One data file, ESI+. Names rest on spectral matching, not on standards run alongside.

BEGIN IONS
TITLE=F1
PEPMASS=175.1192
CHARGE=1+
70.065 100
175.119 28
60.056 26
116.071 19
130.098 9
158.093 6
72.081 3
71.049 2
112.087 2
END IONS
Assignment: Neutral formula C6H14N4O2 ([M+H]+); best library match Arginine, SMILES N=C(N)NCCCC(N)C(=O)O. Regioisomers cannot be ruled out by MS2. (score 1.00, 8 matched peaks). RT = 9.5 min Energy setting: 57.

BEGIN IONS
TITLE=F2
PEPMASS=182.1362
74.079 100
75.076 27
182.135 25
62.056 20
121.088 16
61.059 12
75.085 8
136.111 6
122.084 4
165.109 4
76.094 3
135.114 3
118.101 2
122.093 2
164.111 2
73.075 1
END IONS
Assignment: Not annotated. RT = 9.5 min Energy setting: 57.

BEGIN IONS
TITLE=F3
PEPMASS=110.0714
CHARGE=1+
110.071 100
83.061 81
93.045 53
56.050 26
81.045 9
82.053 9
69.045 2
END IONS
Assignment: Composition C5H8N3+; not identified further. Possibly formed in the source. (p = 1.00). RT = 9.3 min Energy setting: 57.

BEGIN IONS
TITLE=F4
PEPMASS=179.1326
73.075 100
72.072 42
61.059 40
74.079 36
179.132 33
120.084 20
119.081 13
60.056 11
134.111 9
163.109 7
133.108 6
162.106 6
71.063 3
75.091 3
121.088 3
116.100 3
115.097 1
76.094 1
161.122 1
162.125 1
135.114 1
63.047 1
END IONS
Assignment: Unassigned. RT = 9.5 min Energy setting: 57.

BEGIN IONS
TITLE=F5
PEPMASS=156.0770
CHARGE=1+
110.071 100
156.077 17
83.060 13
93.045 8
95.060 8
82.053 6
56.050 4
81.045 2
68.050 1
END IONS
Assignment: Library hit: histidine; C6H9N3O2; [M+H]+; NC(Cc1cnc[nH]1)C(=O)O. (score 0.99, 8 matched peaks). RT = 9.4 min Energy setting: 57.

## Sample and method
Source given for the study: Eggerthella lenta
Mass spectrometer: Thermo Q Exactive HF hybrid Orbitrap
Sample: chromatography: HILIC; ACQUITY UPLC BEH Amide (150 x 2.1mm,1.7um); sample: HR_2243_TP3i_3; material: Bacterial culture supernatant; time: 44; strain: 2243
Title: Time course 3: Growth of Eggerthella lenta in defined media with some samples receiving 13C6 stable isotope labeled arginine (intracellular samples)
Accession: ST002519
